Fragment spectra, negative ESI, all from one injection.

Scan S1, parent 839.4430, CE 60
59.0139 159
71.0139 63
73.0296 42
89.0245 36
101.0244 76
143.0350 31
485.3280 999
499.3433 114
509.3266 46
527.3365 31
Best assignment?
Ion C43H67O16-, likely [M+HCOO]- of C42H66O14; structure open. Likely class: Prenol lipids. Confidence 0.95. tR 8.9 min.
Fragment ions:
509.3266 C32H45O5-
499.3433 C31H47O5-
485.3280 C30H45O5-
101.0244 C4H5O3-
73.0296 C3H5O2-
71.0139 C3H3O2-
59.0139 C2H3O2-
Ranked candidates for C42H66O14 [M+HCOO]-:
0.13 CC1OC(OC2C(OC(=O)C34CCC(C)(C)C(O)C3C3=CCC5C6(C)CC(O)C(=O)C(C)(C)C6CCC5(C)C3(C)CC4)OC(CO)C(O)C2O)C(O)C(O)C1O (in silico)
0.12 CC1OC(OC2C(CO)OC(OC(=O)C34CCC(C)(C)C(O)C3C3=CCC5C6(C)CC(O)C(=O)C(C)(C)C6CCC5(C)C3(C)CC4)C(O)C2O)C(O)C(O)C1O
0.75 none of these

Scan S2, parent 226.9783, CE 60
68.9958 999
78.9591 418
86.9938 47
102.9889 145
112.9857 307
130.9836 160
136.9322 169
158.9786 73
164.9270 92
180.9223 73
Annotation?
No annotation. tR 9.0 min.

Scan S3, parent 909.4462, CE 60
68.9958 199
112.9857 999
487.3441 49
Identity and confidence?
Composition C44H70NaO18-; not identified further. This ion alone may not settle the call. Confidence 0.91. tR 9.1 min.
Fragment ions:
487.3441 C30H47O5-
112.9857 C2H2NaO4-
68.9958 CH2NaO2-

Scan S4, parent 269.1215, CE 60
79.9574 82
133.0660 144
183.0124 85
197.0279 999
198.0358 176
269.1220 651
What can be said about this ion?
Ion C14H21O3S-, likely [M-H]- of C14H22O3S; structure open. Likely class: Benzene and substituted derivatives. Confidence 1.00. tR 9.1 min.
Fragment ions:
269.1220 precursor
198.0358 C9H10O3S-•
197.0279 C9H9O3S- (loss of C5H12)
183.0124 C8H7O3S- (loss of C6H14)
133.0660 C9H9O-
Ranked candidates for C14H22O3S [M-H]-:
0.19 4-(2,4,4-trimethylpentan-2-yl)benzenesulfonic acid, CC(C)(C)CC(C)(C)c1ccc(S(=O)(=O)O)cc1
0.13 4-(2-methylheptan-2-yl)benzenesulfonic acid, CCCCCC(C)(C)c1ccc(S(=O)(=O)O)cc1
0.68 none of these

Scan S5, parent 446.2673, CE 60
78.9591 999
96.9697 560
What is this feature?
Formula C22H42NO6P ([M-H]-), rings plus double bonds: 3. No structure assigned. tR 9.1 min.
Fragment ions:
96.9697 H2O4P-
78.9591 O3P-

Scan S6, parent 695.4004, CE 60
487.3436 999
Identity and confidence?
Ion C37H59O12-, likely [M+HCOO]- of C36H58O10; structure open. Confidence 0.98. tR 9.1 min.
Fragment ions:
487.3436 C30H47O5-
Ranked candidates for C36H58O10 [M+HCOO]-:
0.19 Pedunculoside, CC1CCC2(C(=O)OC3OC(CO)C(O)C(O)C3O)CCC3(C)C(=CCC4C5(C)CCC(O)C(C)(CO)C5CCC43C)C2C1(C)O
0.09 Rosamultin, CC1CCC2(C(=O)OC3OC(CO)C(O)C(O)C3O)CCC3(C)C(=CCC4C5(C)CC(O)C(O)C(C)(C)C5CCC43C)C2C1(C)O
0.72 none of these

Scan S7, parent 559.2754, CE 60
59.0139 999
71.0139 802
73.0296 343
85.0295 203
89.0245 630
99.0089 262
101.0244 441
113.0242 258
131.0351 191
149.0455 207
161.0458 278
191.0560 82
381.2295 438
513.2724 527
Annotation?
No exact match. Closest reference: [(1S,5R)-6,6-Dimethylbicyclo[3.1.1]hept-2-en-2-yl]methyl 6-O-alpha-L-arabinopyranosyl-beta-D-glucopyranoside, CC1(C)C2CC=C(COC3OC(COC4OCC(O)C(O)C4O)C(O)C(O)C3O)C1C2 ([M+HCOO]- 491.2134), shifted by +68.0626 (+C5H8). Ion C27H43O12-, neutral C26H42O10. Treat the relationship as a lead only. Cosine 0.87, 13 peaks. tR 9.1 min.
Fragment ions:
381.2295 C21H33O6-
191.0560 C7H11O6-
161.0458 C6H9O5-
149.0455 C5H9O5-
131.0351 C5H7O4-
113.0242 C5H5O3-
101.0244 C4H5O3-
89.0245 C3H5O3-
85.0295 C4H5O2-
73.0296 C3H5O2-
71.0139 C3H3O2-
59.0139 C2H3O2-

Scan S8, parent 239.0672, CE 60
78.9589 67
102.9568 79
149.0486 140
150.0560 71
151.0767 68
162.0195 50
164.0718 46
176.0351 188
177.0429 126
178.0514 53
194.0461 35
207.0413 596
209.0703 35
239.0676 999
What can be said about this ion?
Ion C10H11N2O5-, likely [M-H]- of C10H12N2O5; structure open. Confidence 1.00. tR 9.2 min.
Fragment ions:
239.0676 precursor
207.0413 C9H7N2O4- (loss of CH4O)
194.0461 C9H8NO4- (loss of CH3NO)
178.0514 C9H8NO3- (loss of CH3NO2)
177.0429 C9H7NO3-•
176.0351 C9H6NO3- (loss of CH5NO2)
164.0718 C9H10NO2- (loss of CHNO3)
151.0767 C9H11O2- (loss of CN2O3)
150.0560 C8H8NO2- (loss of C2H3NO3)
149.0486 C8H7NO2-•
Ranked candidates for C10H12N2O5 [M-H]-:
0.22 Dinoterb, CC(C)(C)c1cc([N+](=O)[O-])cc([N+](=O)[O-])c1O
0.04 4-tert-butyl-2,6-dinitrophenol, CC(C)(C)c1cc([N+](=O)[O-])c(O)c([N+](=O)[O-])c1
0.74 none of these

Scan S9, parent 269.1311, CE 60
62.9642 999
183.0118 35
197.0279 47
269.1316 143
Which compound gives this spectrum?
Composition C14H22O3P-; not identified further. Confidence 0.97. tR 9.2 min.
Ranked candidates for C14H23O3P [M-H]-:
0.09 (2,4-ditert-butylphenyl) dihydrogen phosphite, CC(C)(C)c1ccc(OP(O)O)c(C(C)(C)C)c1
0.07 (3,5-ditert-butylphenyl) dihydrogen phosphite, CC(C)(C)c1cc(OP(O)O)cc(C(C)(C)C)c1
0.04 (2,6-ditert-butylphenyl) dihydrogen phosphite, CC(C)(C)c1cccc(C(C)(C)C)c1OP(O)O
0.80 none of these

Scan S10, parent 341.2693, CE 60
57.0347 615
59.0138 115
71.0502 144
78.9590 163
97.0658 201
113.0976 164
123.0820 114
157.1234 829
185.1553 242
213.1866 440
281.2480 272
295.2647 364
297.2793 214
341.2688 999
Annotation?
Composition C20H37O4-; not identified further. Confidence 0.99. tR 9.3 min.
Fragment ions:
341.2688 precursor
297.2793 C19H37O2- (loss of CO2)
295.2647 C19H35O2- (loss of CH2O2)
281.2480 C18H33O2- (loss of C2H4O2)
213.1866 C13H25O2-
185.1553 C11H21O2-
157.1234 C9H17O2-
123.0820 C8H11O-
113.0976 C7H13O-
97.0658 C6H9O-
71.0502 C4H7O-
59.0138 C2H3O2-
57.0347 C3H5O-

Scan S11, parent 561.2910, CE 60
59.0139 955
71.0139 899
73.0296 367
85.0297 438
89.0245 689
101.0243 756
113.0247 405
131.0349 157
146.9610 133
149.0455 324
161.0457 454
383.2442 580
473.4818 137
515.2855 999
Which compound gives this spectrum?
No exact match. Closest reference: Linalyl beta-vicianoside, C=CC(C)(CCC=C(C)C)OC1OC(COC2OCC(O)C(O)C2O)C(O)C(O)C1O ([M+HCOO]- 493.2291), shifted by +68.0626 (+C5H8). So [M+HCOO]- of C26H44O10. The formula is firmer than the structure. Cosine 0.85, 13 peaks. tR 9.3 min.
Fragment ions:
515.2855 C26H43O10- (loss of CH2O2)
383.2442 C21H35O6-
161.0457 C6H9O5-
149.0455 C5H9O5-
131.0349 C5H7O4-
113.0247 C5H5O3-
101.0243 C4H5O3-
89.0245 C3H5O3-
85.0297 C4H5O2-
73.0296 C3H5O2-
71.0139 C3H3O2-
59.0139 C2H3O2-

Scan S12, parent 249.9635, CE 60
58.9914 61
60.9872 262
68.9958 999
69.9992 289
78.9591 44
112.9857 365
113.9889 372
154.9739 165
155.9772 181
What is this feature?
No confident match or formula. tR 9.3 min.

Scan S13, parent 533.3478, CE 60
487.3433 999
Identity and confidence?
Composition C31H49O7-; not identified further. Confidence 1.00. tR 9.4 min.
Fragment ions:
487.3433 C30H47O5- (loss of CH2O2)

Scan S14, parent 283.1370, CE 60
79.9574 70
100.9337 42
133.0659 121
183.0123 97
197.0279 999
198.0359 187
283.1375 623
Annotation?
Ion C15H23O3S-, likely [M-H]- of C15H24O3S; structure open. Confidence 1.00. tR 9.4 min.
Fragment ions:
283.1375 precursor
198.0359 C9H10O3S-•
197.0279 C9H9O3S- (loss of C6H14)
183.0123 C8H7O3S-
133.0659 C9H9O-
Ranked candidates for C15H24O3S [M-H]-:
0.17 CCCCCCC(C)(C)c1ccc(S(=O)(=O)O)cc1 (in silico)
0.83 none of these

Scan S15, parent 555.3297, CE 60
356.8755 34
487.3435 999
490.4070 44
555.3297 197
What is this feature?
Composition C31H48NaO7-; not identified further. This ion alone may not settle the call. Confidence 0.98. tR 9.4 min.
Fragment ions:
555.3297 precursor
487.3435 C30H47O5- (loss of CHNaO2)

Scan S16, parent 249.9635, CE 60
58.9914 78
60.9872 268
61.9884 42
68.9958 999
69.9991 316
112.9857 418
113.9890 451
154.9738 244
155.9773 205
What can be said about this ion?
No confident match or formula. tR 9.5 min.

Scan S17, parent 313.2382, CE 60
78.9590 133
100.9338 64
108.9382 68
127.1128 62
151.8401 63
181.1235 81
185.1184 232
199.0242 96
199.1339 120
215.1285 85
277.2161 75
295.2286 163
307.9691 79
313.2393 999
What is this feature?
Ion C18H33O4-, likely [M-H]- of C18H34O4; structure open. Confidence 0.96. tR 9.6 min.
Fragment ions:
313.2393 precursor
295.2286 C18H31O3- (loss of H2O)
215.1285 C11H19O4- (loss of C7H14)
199.1339 C11H19O3-
185.1184 C10H17O3-
181.1235 C11H17O2-
127.1128 C8H15O-
Ranked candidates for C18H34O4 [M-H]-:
0.09 CCCCCCC1OC1C(O)CCCCCCCCC(=O)O (in silico)
0.91 none of these

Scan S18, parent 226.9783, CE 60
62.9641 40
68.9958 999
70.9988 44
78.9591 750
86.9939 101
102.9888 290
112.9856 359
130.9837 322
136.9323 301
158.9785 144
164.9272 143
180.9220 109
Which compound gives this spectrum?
No annotation. tR 9.8 min.

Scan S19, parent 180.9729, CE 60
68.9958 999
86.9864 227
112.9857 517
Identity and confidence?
No confident match or formula. tR 9.8 min.

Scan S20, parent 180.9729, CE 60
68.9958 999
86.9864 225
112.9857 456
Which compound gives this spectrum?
No annotation. tR 10.0 min.

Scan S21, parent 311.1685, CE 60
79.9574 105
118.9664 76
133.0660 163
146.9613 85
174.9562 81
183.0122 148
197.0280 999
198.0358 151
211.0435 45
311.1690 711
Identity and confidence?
Composition C17H27O3S-; not identified further. Confidence 1.00. tR 10.0 min.
Fragment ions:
311.1690 precursor
211.0435 C10H11O3S-
198.0358 C9H10O3S-•
197.0280 C9H9O3S-
183.0122 C8H7O3S-
133.0660 C9H9O-

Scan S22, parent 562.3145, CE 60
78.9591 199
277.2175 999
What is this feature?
Composition C27H49NO9P-; not identified further. Confidence 0.99. tR 10.1 min.
Fragment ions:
277.2175 C18H29O2-
78.9591 O3P-

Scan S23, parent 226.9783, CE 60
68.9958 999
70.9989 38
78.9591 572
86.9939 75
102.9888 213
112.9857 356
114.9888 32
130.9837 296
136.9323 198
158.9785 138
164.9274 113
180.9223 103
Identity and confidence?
Unknown. tR 10.1 min.

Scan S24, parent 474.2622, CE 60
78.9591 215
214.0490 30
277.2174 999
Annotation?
Level 3: LPE 18:3 | C23H42NO7P | [M-H]-. Double-bond position and branching are not determined. tR 10.1 min.
Fragment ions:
277.2174 C18H29O2-
78.9591 O3P-

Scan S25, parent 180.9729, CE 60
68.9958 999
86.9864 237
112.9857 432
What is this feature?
Unknown. tR 10.1 min.

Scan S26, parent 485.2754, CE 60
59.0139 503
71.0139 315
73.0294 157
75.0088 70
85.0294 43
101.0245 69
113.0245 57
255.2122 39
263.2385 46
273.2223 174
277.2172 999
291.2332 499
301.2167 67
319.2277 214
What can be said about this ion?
Composition C25H41O9-; not identified further. Confidence 0.97. tR 10.2 min.
Fragment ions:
319.2277 C20H31O3-
301.2167 C20H29O2-
291.2332 C19H31O2-
277.2172 C18H29O2-
273.2223 C19H29O-
263.2385 C18H31O-
113.0245 C5H5O3-
101.0245 C4H5O3-
85.0294 C4H5O2-
75.0088 C2H3O3-
73.0294 C3H5O2-
71.0139 C3H3O2-
59.0139 C2H3O2-

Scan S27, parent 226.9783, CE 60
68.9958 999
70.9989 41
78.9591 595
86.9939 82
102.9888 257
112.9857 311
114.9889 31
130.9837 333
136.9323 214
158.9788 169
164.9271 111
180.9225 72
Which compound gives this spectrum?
Unknown. tR 10.2 min.

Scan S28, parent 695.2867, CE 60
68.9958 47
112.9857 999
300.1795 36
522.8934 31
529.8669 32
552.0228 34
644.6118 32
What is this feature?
No annotation. tR 10.3 min.

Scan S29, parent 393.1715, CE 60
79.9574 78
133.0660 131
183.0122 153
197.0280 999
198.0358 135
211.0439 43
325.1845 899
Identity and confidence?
Ion C19H30NaO5S-, likely [M-H+HCOONa]- of C18H30O3S; structure open. Likely class: Benzene and substituted derivatives. This ion alone may not settle the call. Confidence 0.92. tR 10.4 min.
Fragment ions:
325.1845 C18H29O3S- (loss of CHNaO2)
211.0439 C10H11O3S-
198.0358 C9H10O3S-•
197.0280 C9H9O3S-
183.0122 C8H7O3S-
133.0660 C9H9O-

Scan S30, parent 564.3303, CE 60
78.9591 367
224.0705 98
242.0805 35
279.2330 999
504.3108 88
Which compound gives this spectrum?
LPC 18:2, C26H50NO7P, [M+HCOO]-; lysophosphatidylcholine by its class-specific fragments. tR 10.4 min.
Fragment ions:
504.3108 C25H47NO7P- (loss of C2H4O2)
279.2330 C18H31O2-
78.9591 O3P-

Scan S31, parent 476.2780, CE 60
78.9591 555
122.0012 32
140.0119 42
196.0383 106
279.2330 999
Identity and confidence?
LPE 18:2, C23H44NO7P, [M-H]-; lysophosphatidylethanolamine by its class-specific fragments. tR 10.4 min.
Fragment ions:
279.2330 C18H31O2-
196.0383 C5H11NO5P-
140.0119 C2H7NO4P-
78.9591 O3P-

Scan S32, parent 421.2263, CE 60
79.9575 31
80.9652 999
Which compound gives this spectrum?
Ion C20H37O7S-, likely [M-H]- of C20H38O7S; structure open. Likely class: Fatty Acyls. Confidence 0.99. tR 10.5 min.
Fragment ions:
80.9652 HO3S-
Ranked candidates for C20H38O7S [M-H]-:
0.30 Docusate, CCCCC(CC)COC(=O)CC(C(=O)OCC(CC)CCCC)S(=O)(=O)O
0.13 1,4-dioctoxy-1,4-dioxobutane-2-sulfonic acid, CCCCCCCCOC(=O)CC(C(=O)OCCCCCCCC)S(=O)(=O)O
0.09 CC(COC(=O)CC(C(=O)OCC(C)CC(C)(C)C)S(=O)(=O)O)CC(C)(C)C
0.08 CCCC(C)C(CC)OC(=O)CC(C(=O)OC(CC)C(C)CCC)S(=O)(=O)O
0.04 1,4-bis(3,4-dimethylhexoxy)-1,4-dioxobutane-2-sulfonic acid, CCC(C)C(C)CCOC(=O)CC(C(=O)OCCC(C)C(C)CC)S(=O)(=O)O
0.36 none of these

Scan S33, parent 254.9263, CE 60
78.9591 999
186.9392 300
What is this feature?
No annotation. tR 10.6 min.

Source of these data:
Mass spectrometer: Thermo Q Exactive Orbitrap
This injection: run type: pooled QC; method: negative mode; chromatography: Reversed phase; ACQUITY UPLC BEH C18 (100 x 2.1mm,1.7um); material: Plant
Title: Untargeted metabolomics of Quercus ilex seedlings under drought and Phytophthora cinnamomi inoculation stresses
